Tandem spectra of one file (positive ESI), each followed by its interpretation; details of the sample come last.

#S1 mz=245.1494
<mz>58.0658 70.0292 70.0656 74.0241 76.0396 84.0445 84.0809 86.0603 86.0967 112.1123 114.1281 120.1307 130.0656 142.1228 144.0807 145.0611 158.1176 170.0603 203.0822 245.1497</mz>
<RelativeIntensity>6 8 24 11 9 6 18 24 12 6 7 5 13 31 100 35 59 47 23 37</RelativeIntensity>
<annotation>"C3H8N+" "C3H4NO+" "C4H8N+" "C2H4NO2+" "C2H6NO2+" "C4H6NO+" "C5H10N+" "C4H8NO+" "C5H12N+" "C7H14N+" "C7H16N+" "" "C9H8N+" "C8H16NO+" "C10H10N+" "C5H9N2O3+" "C8H16NO2+" "" "" "C11H21N2O4+ precursor"</annotation>
-> Composition C11H21N2O4+; not identified further. Class: Carboxylic acids and derivatives. It comes off at 64 s.

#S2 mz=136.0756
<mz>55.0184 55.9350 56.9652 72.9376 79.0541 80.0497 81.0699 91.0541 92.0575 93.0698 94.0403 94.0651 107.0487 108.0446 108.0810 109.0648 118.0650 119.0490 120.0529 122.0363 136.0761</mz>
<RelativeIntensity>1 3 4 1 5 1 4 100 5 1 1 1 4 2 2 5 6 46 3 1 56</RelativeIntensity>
<annotation>"" "" "" "" "C6H7+" "" "C6H9+" "C7H7+" "" "" "" "" "C7H7O+" "" "" "C7H9O+" "C8H8N+" "C8H7O+" "" "" "C8H10NO+ precursor"</annotation>
-> Composition C8H10NO+; not identified further. Possibly formed in the source. It comes off at 34 s.

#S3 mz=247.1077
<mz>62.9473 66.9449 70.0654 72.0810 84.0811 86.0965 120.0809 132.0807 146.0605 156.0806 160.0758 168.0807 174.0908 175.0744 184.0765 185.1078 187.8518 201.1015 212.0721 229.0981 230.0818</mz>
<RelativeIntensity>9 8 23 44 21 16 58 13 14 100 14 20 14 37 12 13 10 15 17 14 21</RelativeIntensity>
<annotation>"" "" "C4H8N+" "C4H10N+" "C5H10N+" "" "C8H10N+" "C9H10N+" "C9H8NO+" "C11H10N+" "C10H10NO+" "C12H10N+" "C11H12NO+" "C11H11O2+" "" "C12H13N2+" "" "C12H13N2O+" "" "" "C13H12NO3+"</annotation>
-> Ion C13H15N2O3+, likely [M+H]+ of C13H14N2O3; structure open. It comes off at 84 s.
Ranked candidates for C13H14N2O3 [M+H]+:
O=C(O)C1Cc2c([nH]c3ccccc23)C(CO)N1 (0.09)
CC(=O)C(=O)NCCc1c[nH]c2ccc(O)cc12 (in silico) (0.04)
not listed (0.87)

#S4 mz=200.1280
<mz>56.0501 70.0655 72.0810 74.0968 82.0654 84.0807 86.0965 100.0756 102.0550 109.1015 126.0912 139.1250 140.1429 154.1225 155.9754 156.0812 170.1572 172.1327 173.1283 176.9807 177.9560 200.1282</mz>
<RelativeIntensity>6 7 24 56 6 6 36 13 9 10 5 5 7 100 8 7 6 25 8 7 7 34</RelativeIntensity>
<annotation>"C3H6N+" "C4H8N+" "C4H10N+" "C4H12N+" "C5H8N+" "C5H10N+" "C5H12N+" "C5H10NO+" "C4H8NO2+" "C8H13+" "C7H12NO+" "" "" "C9H16NO+" "" "" "" "C9H18NO2+" "" "" "" "C10H18NO3+ precursor"</annotation>
-> Composition C10H18NO3+; not identified further. Class: Carboxylic acids and derivatives. It comes off at 63 s.

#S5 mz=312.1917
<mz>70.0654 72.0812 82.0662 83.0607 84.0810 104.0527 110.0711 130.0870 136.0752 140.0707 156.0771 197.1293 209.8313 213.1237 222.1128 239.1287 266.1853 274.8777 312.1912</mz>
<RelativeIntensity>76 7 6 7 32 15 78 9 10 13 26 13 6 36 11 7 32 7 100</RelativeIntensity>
<annotation>"C4H8N+" "C4H10N+" "" "C4H7N2+" "C5H10N+" "" "C5H8N3+" "C6H12NO2+" "C8H10NO+" "C7H10NO2+" "C6H10N3O2+" "" "" "C10H17N2O3+" "C12H16NO3+" "" "C14H24N3O2+" "" "C15H26N3O4+ precursor"</annotation>
-> Ion C15H26N3O4+, likely [M+H]+ of C15H25N3O4; structure open. It comes off at 57 s.
Ranked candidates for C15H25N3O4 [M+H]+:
Val-pro-pro, CC(C)C(N)C(=O)N1CCCC1C(=O)N1CCCC1C(=O)O (0.44)
not listed (0.56)

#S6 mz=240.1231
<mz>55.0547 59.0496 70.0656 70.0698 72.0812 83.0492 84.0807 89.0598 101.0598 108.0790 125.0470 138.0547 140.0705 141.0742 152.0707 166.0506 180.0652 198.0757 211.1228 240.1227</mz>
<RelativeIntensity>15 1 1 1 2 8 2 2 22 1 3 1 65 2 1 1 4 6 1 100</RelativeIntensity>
<annotation>"C4H7+" "" "" "" "" "C5H7O+" "" "" "C5H9O2+" "" "" "" "C7H10NO2+" "" "" "" "C9H10NO3+" "C9H12NO4+" "" "C12H18NO4+ precursor"</annotation>
-> Composition C12H18NO4+; not identified further. It comes off at 61 s.
Ranked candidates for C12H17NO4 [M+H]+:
CCc1c(O)c(=O)ccn1CCCCC(=O)O (in silico) (0.17)
not listed (0.83)

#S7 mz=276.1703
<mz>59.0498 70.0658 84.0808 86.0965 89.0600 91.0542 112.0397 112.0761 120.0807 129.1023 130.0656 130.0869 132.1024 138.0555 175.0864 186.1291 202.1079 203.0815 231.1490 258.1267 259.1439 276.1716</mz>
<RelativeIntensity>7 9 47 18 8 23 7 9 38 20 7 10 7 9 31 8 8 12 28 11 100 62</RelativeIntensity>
<annotation>"C3H7O+" "C4H8N+" "C5H10N+" "C5H12N+" "" "C7H7+" "C5H6NO2+" "C6H10NO+" "C8H10N+" "C6H13N2O+" "C9H8N+" "C6H12NO2+" "C6H14NO2+" "C7H8NO2+" "C10H11N2O+" "" "" "C11H11N2O2+" "C14H19N2O+" "" "C15H19N2O2+" "C15H22N3O2+ precursor"</annotation>
-> Composition C15H22N3O2+; not identified further. Class: Carboxylic acids and derivatives. It comes off at 36 s.
Ranked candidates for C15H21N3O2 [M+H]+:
3-(4-aminobutyl)-6-benzylpiperazine-2,5-dione, NCCCCC1NC(=O)C(Cc2ccccc2)NC1=O (0.41)
not listed (0.59)

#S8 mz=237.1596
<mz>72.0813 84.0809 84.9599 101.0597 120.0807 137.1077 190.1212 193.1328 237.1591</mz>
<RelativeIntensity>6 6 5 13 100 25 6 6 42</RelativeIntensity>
<annotation>"C4H10N+" "C5H10N+" "" "C5H9O2+" "C8H10N+" "C8H13N2+" "" "C11H17N2O+" "C13H21N2O2+ precursor"</annotation>
-> Composition C13H21N2O2+; not identified further. It comes off at 83 s.

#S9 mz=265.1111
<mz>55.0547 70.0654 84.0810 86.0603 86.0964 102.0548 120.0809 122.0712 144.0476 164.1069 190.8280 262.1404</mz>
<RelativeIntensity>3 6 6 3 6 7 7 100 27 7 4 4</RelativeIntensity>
<annotation>"" "C4H8N+" "C5H10N+" "" "C5H12N+" "" "C8H10N+" "C6H8N3+" "C6H10NOS+" "C10H14NO+" "" ""</annotation>
-> Composition C12H17N4OS+; not identified further. Class: Diazines. It comes off at 49 s.

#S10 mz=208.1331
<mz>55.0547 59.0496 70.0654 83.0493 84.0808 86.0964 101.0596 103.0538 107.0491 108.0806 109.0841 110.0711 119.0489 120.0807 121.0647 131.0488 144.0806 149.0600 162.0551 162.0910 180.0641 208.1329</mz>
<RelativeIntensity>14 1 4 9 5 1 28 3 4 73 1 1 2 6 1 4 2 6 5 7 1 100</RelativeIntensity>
<annotation>"C4H7+" "" "C4H8N+" "C5H7O+" "C5H10N+" "" "C5H9O2+" "C8H7+" "C7H7O+" "C7H10N+" "" "" "" "C8H10N+" "" "C9H7O+" "" "C9H9O2+" "" "C10H12NO+" "" "C12H18NO2+ precursor"</annotation>
-> Composition C12H18NO2+; not identified further. It comes off at 34 s.

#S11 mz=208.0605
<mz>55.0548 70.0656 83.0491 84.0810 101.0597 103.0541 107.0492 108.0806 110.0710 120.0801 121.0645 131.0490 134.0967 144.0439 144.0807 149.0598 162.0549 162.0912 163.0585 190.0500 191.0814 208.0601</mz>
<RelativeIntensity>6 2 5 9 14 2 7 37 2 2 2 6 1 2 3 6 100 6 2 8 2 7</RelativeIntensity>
<annotation>"C4H7+" "" "C5H7O+" "" "" "" "C7H7O+" "C7H10N+" "" "" "" "C9H7O+" "" "" "" "C9H9O2+" "C9H8NO2+" "" "" "C10H8NO3+" "" "C10H10NO4+ precursor"</annotation>
-> Ion C10H10NO4+, likely [M+H]+ of C10H9NO4; structure open. It comes off at 39 s.

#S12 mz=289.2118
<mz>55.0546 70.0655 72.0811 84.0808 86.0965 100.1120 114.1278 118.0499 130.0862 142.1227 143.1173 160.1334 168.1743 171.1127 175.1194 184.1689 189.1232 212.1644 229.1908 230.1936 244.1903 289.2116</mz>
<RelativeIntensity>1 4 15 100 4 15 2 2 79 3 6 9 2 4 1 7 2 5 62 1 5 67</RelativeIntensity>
<annotation>"" "" "C4H10N+" "C5H10N+" "C5H12N+" "C6H14N+" "" "" "C6H12NO2+" "" "C7H15N2O+" "C8H18NO2+" "" "" "" "C11H22NO+" "" "C12H22NO2+" "C12H25N2O2+" "" "C13H26NO3+" "C14H29N2O4+ precursor"</annotation>
-> Ion C14H29N2O4+, likely [M+H]+ of C14H28N2O4; structure open. Class: Carboxylic acids and derivatives. It comes off at 63 s.

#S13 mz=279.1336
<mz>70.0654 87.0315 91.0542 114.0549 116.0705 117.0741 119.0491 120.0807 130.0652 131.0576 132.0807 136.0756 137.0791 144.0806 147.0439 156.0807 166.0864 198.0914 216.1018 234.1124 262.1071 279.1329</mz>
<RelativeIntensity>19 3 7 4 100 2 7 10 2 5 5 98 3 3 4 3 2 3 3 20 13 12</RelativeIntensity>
<annotation>"C4H8N+ pyrrolinium (proline/pyrrolidine immonium)" "" "C7H7+ benzyl/tropylium" "C5H8NO2+ (piece *N1CCCC1C(=O)O)" "C5H10NO2+ (piece *N1CCCC1C(=O)O)" "" "C8H7O+" "C8H10N+ phenylalanine immonium" "C9H8N+" "" "C9H10N+" "C8H10NO+ tyrosine immonium" "" "C10H10N+" "C9H7O2+" "C11H10N+" "C9H12NO2+ (piece *C(=O)C(N)Cc1ccc(O)cc1)" "C13H12NO+" "C13H14NO2+" "C13H16NO3+" "C14H16NO4+" "C14H19N2O4+ precursor"</annotation>
-> [M+H]+, C14H18N2O4, NC(Cc1ccc(O)cc1)C(=O)N1CCCC1C(=O)O, tyrosyl-proline [level 2]. Class: Organic acids and derivatives / Carboxylic acids and derivatives. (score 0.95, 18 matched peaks). It comes off at 36 s.

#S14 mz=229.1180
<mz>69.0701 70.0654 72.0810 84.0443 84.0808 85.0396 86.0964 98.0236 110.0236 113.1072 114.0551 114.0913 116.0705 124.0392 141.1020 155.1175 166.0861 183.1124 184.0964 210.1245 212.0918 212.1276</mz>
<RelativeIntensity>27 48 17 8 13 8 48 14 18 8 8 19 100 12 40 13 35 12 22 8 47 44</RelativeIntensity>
<annotation>"C5H9+" "C4H8N+" "C4H10N+" "C4H6NO+" "C5H10N+" "C3H5N2O+" "C5H12N+" "C4H4NO2+" "C5H4NO2+" "C6H13N2+" "C5H8NO2+" "C6H12NO+" "C5H10NO2+" "C6H6NO2+" "C7H13N2O+" "C8H15N2O+" "C9H12NO2+" "C9H15N2O2+" "C9H14NO3+" "" "C10H14NO4+" ""</annotation>
-> Composition C10H17N2O4+; not identified further. Class: Carboxylic acids and derivatives. It comes off at 31 s.

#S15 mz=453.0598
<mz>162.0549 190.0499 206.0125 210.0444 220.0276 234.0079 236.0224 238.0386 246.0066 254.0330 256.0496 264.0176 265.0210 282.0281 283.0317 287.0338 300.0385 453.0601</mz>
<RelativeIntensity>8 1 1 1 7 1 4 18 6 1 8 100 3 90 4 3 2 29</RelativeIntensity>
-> Unknown. It comes off at 96 s.

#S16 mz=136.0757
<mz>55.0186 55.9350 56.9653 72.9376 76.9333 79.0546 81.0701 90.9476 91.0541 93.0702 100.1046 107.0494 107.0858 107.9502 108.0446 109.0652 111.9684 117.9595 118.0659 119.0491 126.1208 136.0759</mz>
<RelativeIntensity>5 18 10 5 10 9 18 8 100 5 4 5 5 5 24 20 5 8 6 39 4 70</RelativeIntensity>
<annotation>"C3H3O+" "" "" "" "" "C6H7+" "C6H9+" "" "C7H7+" "C7H9+" "" "C7H7O+" "" "" "C6H6NO+" "C7H9O+" "" "" "C8H8N+" "C8H7O+" "" "C8H10NO+ precursor"</annotation>
-> Composition C8H10NO+; not identified further. It comes off at 64 s.

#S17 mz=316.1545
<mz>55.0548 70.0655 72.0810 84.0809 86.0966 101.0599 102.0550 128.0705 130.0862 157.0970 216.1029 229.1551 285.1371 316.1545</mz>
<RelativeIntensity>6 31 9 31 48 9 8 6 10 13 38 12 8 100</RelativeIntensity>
<annotation>"C4H7+" "C4H8N+" "C4H10N+" "C5H10N+" "C5H12N+" "C5H9O2+" "C4H8NO2+" "C6H10NO2+" "C6H12NO2+" "" "" "" "" "C18H22NO4+ precursor"</annotation>
-> Composition C18H22NO4+; not identified further. It comes off at 77 s.

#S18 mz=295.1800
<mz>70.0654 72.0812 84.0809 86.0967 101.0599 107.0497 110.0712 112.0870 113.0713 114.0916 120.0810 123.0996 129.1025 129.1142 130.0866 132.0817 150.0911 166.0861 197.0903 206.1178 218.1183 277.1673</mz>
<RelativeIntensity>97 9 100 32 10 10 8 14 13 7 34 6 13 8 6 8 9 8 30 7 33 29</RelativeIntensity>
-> Not annotated. It comes off at 44 s.

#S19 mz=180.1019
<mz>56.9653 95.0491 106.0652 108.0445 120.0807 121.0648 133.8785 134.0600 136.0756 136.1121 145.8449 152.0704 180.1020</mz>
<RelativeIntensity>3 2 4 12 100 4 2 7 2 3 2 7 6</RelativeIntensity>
<annotation>"" "" "C7H8N+" "C6H6NO+" "C8H10N+" "" "" "C8H8NO+" "" "" "" "C8H10NO2+" "C10H14NO2+ precursor"</annotation>
-> Ion C10H14NO2+, likely [M+H]+ of C10H13NO2; structure open. It comes off at 78 s.
Ranked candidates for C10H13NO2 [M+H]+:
N-[4-(2-hydroxyethyl)phenyl]acetamide, CC(=O)Nc1ccc(CCO)cc1 (0.06)
Methyl l-phenylalaninate, COC(=O)C(N)Cc1ccccc1 (0.04)
not listed (0.90)

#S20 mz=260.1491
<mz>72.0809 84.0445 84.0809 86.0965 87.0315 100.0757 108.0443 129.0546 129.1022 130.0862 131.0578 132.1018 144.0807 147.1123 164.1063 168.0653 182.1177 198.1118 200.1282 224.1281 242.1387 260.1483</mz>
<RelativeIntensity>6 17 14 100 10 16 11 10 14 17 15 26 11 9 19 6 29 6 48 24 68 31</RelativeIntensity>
<annotation>"C4H10N+" "C4H6NO+" "C5H10N+" "C5H12N+" "" "C5H10NO+" "C6H6NO+" "C6H9O3+" "" "C6H12NO2+" "" "C6H14NO2+" "C10H10N+" "" "C10H14NO+" "" "C10H16NO2+" "C10H16NO3+" "C10H18NO3+" "C12H18NO3+" "C12H20NO4+" "C12H22NO5+ precursor"</annotation>
-> Ion C12H22NO5+, likely [M+H]+ of C12H21NO5; structure open. Class: Carboxylic acids and derivatives. It comes off at 65 s.

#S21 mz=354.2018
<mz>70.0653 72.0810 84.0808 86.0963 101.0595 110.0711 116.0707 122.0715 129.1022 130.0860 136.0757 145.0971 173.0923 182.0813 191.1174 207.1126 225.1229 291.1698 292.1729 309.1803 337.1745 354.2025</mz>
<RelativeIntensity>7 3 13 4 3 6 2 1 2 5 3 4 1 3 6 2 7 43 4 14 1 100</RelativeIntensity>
<annotation>"C4H8N+" "C4H10N+" "C5H10N+" "C5H12N+" "C5H9O2+" "C5H8N3+" "" "" "" "C6H12NO2+" "C8H10NO+" "C6H13N2O2+" "" "C9H12NO3+" "C11H15N2O+" "" "C11H17N2O3+" "C16H23N2O3+" "" "C16H25N2O4+" "" "C17H28N3O5+ precursor"</annotation>
-> Ion formula probably C17H28N3O5+. It comes off at 33 s.

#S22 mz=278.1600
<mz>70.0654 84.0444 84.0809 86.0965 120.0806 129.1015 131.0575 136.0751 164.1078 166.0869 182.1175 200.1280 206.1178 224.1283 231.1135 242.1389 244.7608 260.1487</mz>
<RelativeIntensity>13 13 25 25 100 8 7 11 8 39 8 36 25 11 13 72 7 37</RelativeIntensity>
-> No annotation. It comes off at 60 s.

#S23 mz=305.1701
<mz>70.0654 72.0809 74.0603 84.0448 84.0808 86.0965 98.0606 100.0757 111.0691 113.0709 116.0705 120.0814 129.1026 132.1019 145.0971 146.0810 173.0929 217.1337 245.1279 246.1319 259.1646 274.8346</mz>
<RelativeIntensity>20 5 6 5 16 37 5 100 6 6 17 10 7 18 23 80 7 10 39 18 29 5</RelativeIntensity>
<annotation>"C4H8N+" "C4H10N+" "C3H8NO+" "C4H6NO+" "C5H10N+" "C5H12N+" "C5H8NO+" "C5H10NO+" "" "C5H9N2O+" "C5H10NO2+" "C8H10N+" "C6H13N2O+" "C6H14NO2+" "C6H13N2O2+" "C6H12NO3+" "C7H13N2O3+" "" "" "" "C12H23N2O4+" ""</annotation>
-> Ion C13H25N2O6+, likely [M+H]+ of C13H24N2O6; structure open. Class: Carboxylic acids and derivatives. It comes off at 58 s.
Ranked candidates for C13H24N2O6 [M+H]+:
CCC(C)C(NC(=O)C(NC(C)C(=O)O)C(C)O)C(=O)O (in silico) (0.05)
CCC(C)C(NC(=O)C(C)NC(C(=O)O)C(C)O)C(=O)O (in silico) (0.05)
not listed (0.90)

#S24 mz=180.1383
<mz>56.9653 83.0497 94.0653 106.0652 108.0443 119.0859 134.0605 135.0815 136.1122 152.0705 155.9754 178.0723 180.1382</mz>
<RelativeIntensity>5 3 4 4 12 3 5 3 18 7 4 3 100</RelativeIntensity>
<annotation>"" "C5H7O+" "C6H8N+" "C7H8N+" "C6H6NO+" "C9H11+" "" "" "C9H14N+" "" "" "" "C11H18NO+ precursor"</annotation>
-> Composition C11H18NO+; not identified further. It comes off at 72 s.

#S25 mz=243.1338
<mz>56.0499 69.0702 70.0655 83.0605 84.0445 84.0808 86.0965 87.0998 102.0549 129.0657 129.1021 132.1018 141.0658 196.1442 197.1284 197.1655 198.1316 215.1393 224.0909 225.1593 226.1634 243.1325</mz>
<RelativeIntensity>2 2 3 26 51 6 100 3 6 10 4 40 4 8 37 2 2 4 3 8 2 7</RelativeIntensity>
<annotation>"" "" "" "C4H7N2+" "C4H6NO+" "C5H10N+" "C5H12N+" "" "C4H8NO2+" "C5H9N2O2+" "C6H13N2O+" "C6H14NO2+" "" "" "C10H17N2O2+" "" "" "" "" "" "" "C11H19N2O4+ precursor"</annotation>
-> Composition C11H19N2O4+; not identified further. Class: Carboxylic acids and derivatives. It comes off at 37 s.

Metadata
Source: Mus musculus
Mass spectrometer: Q Exactive
Sample metadata: sleep: sleep deprivation; strain: C57BL/6N; treatment: MV; method: C18 reverse phase, positive mode, Q Exactive; extract: methanol-water (1:1); time: necropsy; material: stool; latitude and longitude as deposited: 42.06 N, 87.67 W
Dataset: ONR Primary - Stool
